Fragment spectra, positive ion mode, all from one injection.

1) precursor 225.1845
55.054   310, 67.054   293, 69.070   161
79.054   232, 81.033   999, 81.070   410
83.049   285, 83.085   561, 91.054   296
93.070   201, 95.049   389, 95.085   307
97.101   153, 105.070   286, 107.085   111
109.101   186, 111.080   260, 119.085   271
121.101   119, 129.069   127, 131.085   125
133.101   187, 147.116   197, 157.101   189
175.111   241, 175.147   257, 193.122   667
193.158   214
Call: Ion formula C14H25O2+; adduct and structure open. Class: Fatty Acyls. Confidence 0.98. Retention time: 562 s.
Assigned peaks: m/z 55.054 C4H7+ | m/z 67.054 C5H7+ | m/z 69.070 C5H9+ | m/z 79.054 C6H7+ | m/z 81.033 C5H5O+ | m/z 81.070 C6H9+ | m/z 83.049 C5H7O+ | m/z 83.085 C6H11+ | m/z 91.054 C7H7+ | m/z 93.070 C7H9+ | m/z 95.049 C6H7O+ | m/z 95.085 C7H11+ | m/z 97.101 C7H13+ | m/z 105.070 C8H9+ | m/z 107.085 C8H11+ | m/z 109.101 C8H13+ | m/z 111.080 C7H11O+ | m/z 119.085 C9H11+ | m/z 121.101 C9H13+ | m/z 147.116 C11H15+ (loss of C3H10O2) | m/z 175.147 C13H19+ (loss of CH6O2) | m/z 193.158 C13H21O+ (loss of CH4O)

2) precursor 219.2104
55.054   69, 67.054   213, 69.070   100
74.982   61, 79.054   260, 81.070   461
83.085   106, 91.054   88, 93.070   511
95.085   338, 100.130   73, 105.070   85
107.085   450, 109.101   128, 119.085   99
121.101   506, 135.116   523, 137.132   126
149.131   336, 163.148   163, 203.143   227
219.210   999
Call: Ion formula C16H27+; adduct and structure open. Confidence 1.00. Retention time: 556 s.
Assigned peaks: m/z 55.054 C4H7+ | m/z 67.054 C5H7+ | m/z 69.070 C5H9+ | m/z 79.054 C6H7+ | m/z 81.070 C6H9+ | m/z 83.085 C6H11+ | m/z 91.054 C7H7+ | m/z 93.070 C7H9+ | m/z 95.085 C7H11+ | m/z 105.070 C8H9+ | m/z 107.085 C8H11+ | m/z 109.101 C8H13+ | m/z 119.085 C9H11+ | m/z 121.101 C9H13+ (loss of C7H14) | m/z 135.116 C10H15+ (loss of C6H12) | m/z 137.132 C10H17+ (loss of C6H10) | m/z 149.131 C11H17+ (loss of C5H10) | m/z 163.148 C12H19+ (loss of C4H8) | m/z 219.210 precursor

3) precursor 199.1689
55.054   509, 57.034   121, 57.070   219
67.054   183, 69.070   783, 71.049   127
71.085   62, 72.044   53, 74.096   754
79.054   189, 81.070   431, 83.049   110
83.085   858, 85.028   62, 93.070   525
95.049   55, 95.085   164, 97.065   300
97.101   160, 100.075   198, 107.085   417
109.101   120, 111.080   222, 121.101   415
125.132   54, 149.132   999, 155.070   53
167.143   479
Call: Ion formula C12H23O2+; adduct and structure open. Confidence 1.00. Retention time: 559 s.
Assigned peaks: m/z 55.054 C4H7+ | m/z 57.034 C3H5O+ | m/z 57.070 C4H9+ | m/z 67.054 C5H7+ | m/z 69.070 C5H9+ | m/z 71.049 C4H7O+ | m/z 71.085 C5H11+ | m/z 79.054 C6H7+ | m/z 81.070 C6H9+ | m/z 83.049 C5H7O+ | m/z 83.085 C6H11+ | m/z 85.028 C4H5O2+ | m/z 93.070 C7H9+ | m/z 95.049 C6H7O+ | m/z 95.085 C7H11+ | m/z 97.065 C6H9O+ | m/z 97.101 C7H13+ | m/z 107.085 C8H11+ (loss of C4H12O2) | m/z 109.101 C8H13+ (loss of C4H10O2) | m/z 111.080 C7H11O+ (loss of C5H12O) | m/z 121.101 C9H13+ (loss of C3H10O2) | m/z 125.132 C9H17+ (loss of C3H6O2) | m/z 149.132 C11H17+ (loss of CH6O2) | m/z 167.143 C11H19O+ (loss of CH4O)

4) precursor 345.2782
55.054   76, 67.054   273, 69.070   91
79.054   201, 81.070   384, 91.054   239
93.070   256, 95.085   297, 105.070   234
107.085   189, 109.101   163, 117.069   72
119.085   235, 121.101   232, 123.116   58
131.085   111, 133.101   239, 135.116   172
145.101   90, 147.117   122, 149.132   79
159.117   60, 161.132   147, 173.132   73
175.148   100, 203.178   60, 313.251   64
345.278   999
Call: Ion formula C23H37O2+; adduct and structure open. Confidence 1.00. Retention time: 553 s.
Assigned peaks: m/z 55.054 C4H7+ | m/z 67.054 C5H7+ | m/z 69.070 C5H9+ | m/z 79.054 C6H7+ | m/z 81.070 C6H9+ | m/z 91.054 C7H7+ | m/z 93.070 C7H9+ | m/z 95.085 C7H11+ | m/z 105.070 C8H9+ | m/z 107.085 C8H11+ | m/z 109.101 C8H13+ | m/z 117.069 C9H9+ | m/z 119.085 C9H11+ | m/z 121.101 C9H13+ | m/z 123.116 C9H15+ | m/z 131.085 C10H11+ | m/z 133.101 C10H13+ | m/z 135.116 C10H15+ | m/z 145.101 C11H13+ | m/z 147.117 C11H15+ | m/z 149.132 C11H17+ | m/z 159.117 C12H15+ | m/z 161.132 C12H17+ | m/z 173.132 C13H17+ | m/z 175.148 C13H19+ | m/z 203.178 C15H23+ | m/z 313.251 C22H33O+ (loss of CH4O) | m/z 345.278 precursor

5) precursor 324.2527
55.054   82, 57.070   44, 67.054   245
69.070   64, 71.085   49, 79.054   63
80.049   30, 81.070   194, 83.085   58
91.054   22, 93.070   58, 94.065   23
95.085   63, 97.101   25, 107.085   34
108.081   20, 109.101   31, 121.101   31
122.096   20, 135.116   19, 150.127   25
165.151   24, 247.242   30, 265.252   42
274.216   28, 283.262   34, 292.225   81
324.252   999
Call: Ion formula C19H34NO3+; adduct and structure open. Confidence 0.99. Retention time: 559 s.
Assigned peaks: m/z 55.054 C4H7+ | m/z 57.070 C4H9+ | m/z 67.054 C5H7+ | m/z 69.070 C5H9+ | m/z 71.085 C5H11+ | m/z 79.054 C6H7+ | m/z 80.049 C5H6N+ | m/z 81.070 C6H9+ | m/z 83.085 C6H11+ | m/z 91.054 C7H7+ | m/z 93.070 C7H9+ | m/z 94.065 C6H8N+ | m/z 95.085 C7H11+ | m/z 97.101 C7H13+ | m/z 107.085 C8H11+ | m/z 108.081 C7H10N+ | m/z 109.101 C8H13+ | m/z 121.101 C9H13+ | m/z 122.096 C8H12N+ | m/z 135.116 C10H15+ | m/z 150.127 C10H16N+ | m/z 247.242 C18H31+ (loss of CH3NO3) | m/z 265.252 C18H33O+ (loss of CHNO2) | m/z 274.216 C18H28NO+ (loss of CH6O2) | m/z 324.252 precursor

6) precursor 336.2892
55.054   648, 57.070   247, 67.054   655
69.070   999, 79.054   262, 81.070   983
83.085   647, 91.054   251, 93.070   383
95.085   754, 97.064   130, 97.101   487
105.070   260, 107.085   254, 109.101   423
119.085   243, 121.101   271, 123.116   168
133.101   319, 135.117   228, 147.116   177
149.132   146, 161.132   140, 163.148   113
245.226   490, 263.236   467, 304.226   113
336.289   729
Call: Ion formula C21H38NO2+; adduct and structure open. Confidence 0.96. Retention time: 558 s.
Assigned peaks: m/z 55.054 C4H7+ | m/z 57.070 C4H9+ | m/z 67.054 C5H7+ | m/z 69.070 C5H9+ | m/z 79.054 C6H7+ | m/z 81.070 C6H9+ | m/z 83.085 C6H11+ | m/z 91.054 C7H7+ | m/z 93.070 C7H9+ | m/z 95.085 C7H11+ | m/z 97.064 C6H9O+ | m/z 97.101 C7H13+ | m/z 105.070 C8H9+ | m/z 107.085 C8H11+ | m/z 109.101 C8H13+ | m/z 119.085 C9H11+ | m/z 121.101 C9H13+ | m/z 123.116 C9H15+ | m/z 133.101 C10H13+ | m/z 135.117 C10H15+ | m/z 147.116 C11H15+ | m/z 149.132 C11H17+ | m/z 161.132 C12H17+ | m/z 163.148 C12H19+ | m/z 245.226 C18H29+ (loss of C3H9NO2) | m/z 263.236 C18H31O+ (loss of C3H7NO) | m/z 336.289 precursor

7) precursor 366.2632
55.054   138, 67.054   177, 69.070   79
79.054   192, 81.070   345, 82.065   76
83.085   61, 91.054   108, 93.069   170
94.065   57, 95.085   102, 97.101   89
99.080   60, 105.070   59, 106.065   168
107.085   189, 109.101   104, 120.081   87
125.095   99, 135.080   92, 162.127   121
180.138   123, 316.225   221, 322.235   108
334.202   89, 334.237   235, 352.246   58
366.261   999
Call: Ion formula C21H36NO4+; adduct and structure open. Confidence 0.99. Retention time: 560 s.
Assigned peaks: m/z 55.054 C4H7+ | m/z 67.054 C5H7+ | m/z 69.070 C5H9+ | m/z 79.054 C6H7+ | m/z 81.070 C6H9+ | m/z 82.065 C5H8N+ | m/z 83.085 C6H11+ | m/z 91.054 C7H7+ | m/z 93.069 C7H9+ | m/z 94.065 C6H8N+ | m/z 95.085 C7H11+ | m/z 97.101 C7H13+ | m/z 99.080 C6H11O+ | m/z 105.070 C8H9+ | m/z 106.065 C7H8N+ | m/z 107.085 C8H11+ | m/z 109.101 C8H13+ | m/z 120.081 C8H10N+ | m/z 125.095 C8H13O+ | m/z 135.080 C9H11O+ | m/z 162.127 C11H16N+ | m/z 180.138 C11H18NO+ | m/z 334.237 C20H32NO3+ (loss of CH4O) | m/z 366.261 precursor

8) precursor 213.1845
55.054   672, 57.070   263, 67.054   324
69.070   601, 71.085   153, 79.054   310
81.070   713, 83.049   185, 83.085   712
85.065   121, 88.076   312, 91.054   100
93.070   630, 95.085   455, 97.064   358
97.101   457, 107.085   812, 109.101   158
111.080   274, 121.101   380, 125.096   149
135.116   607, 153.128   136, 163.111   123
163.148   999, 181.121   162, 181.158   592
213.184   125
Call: Ion formula C13H25O2+; adduct and structure open. Confidence 1.00. Retention time: 561 s.
Assigned peaks: m/z 55.054 C4H7+ | m/z 57.070 C4H9+ | m/z 67.054 C5H7+ | m/z 69.070 C5H9+ | m/z 71.085 C5H11+ | m/z 79.054 C6H7+ | m/z 81.070 C6H9+ | m/z 83.049 C5H7O+ | m/z 83.085 C6H11+ | m/z 85.065 C5H9O+ | m/z 91.054 C7H7+ | m/z 93.070 C7H9+ | m/z 95.085 C7H11+ | m/z 97.064 C6H9O+ | m/z 97.101 C7H13+ | m/z 107.085 C8H11+ | m/z 109.101 C8H13+ | m/z 111.080 C7H11O+ | m/z 125.096 C8H13O+ (loss of C5H12O) | m/z 135.116 C10H15+ (loss of C3H10O2) | m/z 153.128 C10H17O+ (loss of C3H8O) | m/z 163.148 C12H19+ (loss of CH6O2) | m/z 181.158 C12H21O+ (loss of CH4O) | m/z 213.184 precursor
Candidates for C13H26O3 [M+H-H2O]+, with the chance of each: methyl 5-hydroxydodecanoate, CCCCCCCC(O)CCCC(=O)OC 0.07 | methyl 10-hydroxydodecanoate, CCC(O)CCCCCCCCC(=O)OC 0.05 | methyl 4-hydroxydodecanoate, CCCCCCCCC(O)CCC(=O)OC 0.03 | other 0.85

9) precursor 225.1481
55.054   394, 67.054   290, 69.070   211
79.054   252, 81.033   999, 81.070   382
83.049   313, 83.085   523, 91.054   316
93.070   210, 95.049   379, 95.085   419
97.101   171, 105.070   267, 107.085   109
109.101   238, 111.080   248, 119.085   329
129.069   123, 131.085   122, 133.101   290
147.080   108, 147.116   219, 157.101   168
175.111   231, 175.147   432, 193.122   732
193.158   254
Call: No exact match. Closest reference: FA 18:3;O2 ([M+H-H2O]+ 293.2111), shifted by -68.0626 (-C5H8). That gives C13H21O3+. The scaffold is a hypothesis. Retention time: 559 s.
Assigned peaks: m/z 55.054 C4H7+ | m/z 67.054 C5H7+ | m/z 69.070 C5H9+ | m/z 79.054 C6H7+ | m/z 81.033 C5H5O+ | m/z 81.070 C6H9+ | m/z 83.049 C5H7O+ | m/z 83.085 C6H11+ | m/z 91.054 C7H7+ | m/z 93.070 C7H9+ | m/z 95.049 C6H7O+ | m/z 95.085 C7H11+ | m/z 97.101 C7H13+ | m/z 105.070 C8H9+ | m/z 107.085 C8H11+ | m/z 109.101 C8H13+ | m/z 111.080 C7H11O+ | m/z 119.085 C9H11+ | m/z 131.085 C10H11+ (loss of C3H10O3) | m/z 133.101 C10H13+ (loss of C3H8O3) | m/z 147.116 C11H15+ (loss of C2H6O3) | m/z 157.101 C12H13+ (loss of CH8O3)

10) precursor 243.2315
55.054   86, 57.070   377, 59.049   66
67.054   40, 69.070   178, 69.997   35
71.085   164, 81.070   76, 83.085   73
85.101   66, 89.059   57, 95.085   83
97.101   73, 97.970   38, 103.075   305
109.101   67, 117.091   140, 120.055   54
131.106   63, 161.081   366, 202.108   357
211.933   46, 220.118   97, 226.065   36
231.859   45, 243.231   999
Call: C15H31O2+; most likely C15H30O2 as [M+H]+. No structure assigned. Class: Fatty Acyls. Confidence 0.97. Retention time: 552 s.
Assigned peaks: m/z 55.054 C4H7+ | m/z 57.070 C4H9+ | m/z 59.049 C3H7O+ | m/z 67.054 C5H7+ | m/z 69.070 C5H9+ | m/z 71.085 C5H11+ | m/z 81.070 C6H9+ | m/z 83.085 C6H11+ | m/z 85.101 C6H13+ | m/z 95.085 C7H11+ | m/z 97.101 C7H13+ | m/z 103.075 C5H11O2+ | m/z 109.101 C8H13+ | m/z 117.091 C6H13O2+ | m/z 131.106 C7H15O2+ | m/z 243.231 precursor

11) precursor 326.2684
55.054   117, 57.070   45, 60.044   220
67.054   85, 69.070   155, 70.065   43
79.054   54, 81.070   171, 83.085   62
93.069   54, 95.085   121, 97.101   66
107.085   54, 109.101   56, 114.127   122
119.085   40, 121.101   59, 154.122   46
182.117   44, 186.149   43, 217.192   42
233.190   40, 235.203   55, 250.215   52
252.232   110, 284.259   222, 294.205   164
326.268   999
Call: Ion formula C19H36NO3+; adduct and structure open. Confidence 0.98. Retention time: 555 s.
Assigned peaks: m/z 55.054 C4H7+ | m/z 57.070 C4H9+ | m/z 60.044 C2H6NO+ | m/z 67.054 C5H7+ | m/z 69.070 C5H9+ | m/z 70.065 C4H8N+ | m/z 79.054 C6H7+ | m/z 81.070 C6H9+ | m/z 83.085 C6H11+ | m/z 93.069 C7H9+ | m/z 95.085 C7H11+ | m/z 97.101 C7H13+ | m/z 107.085 C8H11+ | m/z 109.101 C8H13+ | m/z 114.127 C7H16N+ | m/z 119.085 C9H11+ | m/z 121.101 C9H13+ | m/z 154.122 C9H16NO+ | m/z 182.117 C10H16NO2+ | m/z 186.149 C10H20NO2+ | m/z 233.190 C16H25O+ (loss of C3H11NO2) | m/z 250.215 C16H28NO+ (loss of C3H8O2) | m/z 252.232 C16H30NO+ (loss of C3H6O2) | m/z 284.259 C17H34NO2+ (loss of C2H2O) | m/z 326.268 precursor

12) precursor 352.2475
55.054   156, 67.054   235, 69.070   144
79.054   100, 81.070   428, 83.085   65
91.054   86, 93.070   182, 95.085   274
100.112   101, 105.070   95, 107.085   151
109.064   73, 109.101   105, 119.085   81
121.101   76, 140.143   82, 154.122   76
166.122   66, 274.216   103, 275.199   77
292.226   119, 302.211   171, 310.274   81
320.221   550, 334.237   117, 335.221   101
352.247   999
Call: Ion formula C20H34NO4+; adduct and structure open. Confidence 0.99. Retention time: 559 s.
Assigned peaks: m/z 55.054 C4H7+ | m/z 67.054 C5H7+ | m/z 69.070 C5H9+ | m/z 79.054 C6H7+ | m/z 81.070 C6H9+ | m/z 83.085 C6H11+ | m/z 91.054 C7H7+ | m/z 93.070 C7H9+ | m/z 95.085 C7H11+ | m/z 100.112 C6H14N+ | m/z 105.070 C8H9+ | m/z 107.085 C8H11+ | m/z 109.064 C7H9O+ | m/z 109.101 C8H13+ | m/z 119.085 C9H11+ | m/z 121.101 C9H13+ | m/z 140.143 C9H18N+ | m/z 154.122 C9H16NO+ | m/z 166.122 C10H16NO+ | m/z 274.216 C18H28NO+ (loss of C2H6O3) | m/z 275.199 C18H27O2+ (loss of C2H7NO2) | m/z 292.226 C18H30NO2+ (loss of C2H4O2) | m/z 302.211 C19H28NO2+ (loss of CH6O2) | m/z 320.221 C19H30NO3+ (loss of CH4O) | m/z 334.237 C20H32NO3+ (loss of H2O) | m/z 335.221 C20H31O4+ (loss of NH3) | m/z 352.247 precursor

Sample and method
Sample origin: Mus musculus
MS platform: Q Exactive
Study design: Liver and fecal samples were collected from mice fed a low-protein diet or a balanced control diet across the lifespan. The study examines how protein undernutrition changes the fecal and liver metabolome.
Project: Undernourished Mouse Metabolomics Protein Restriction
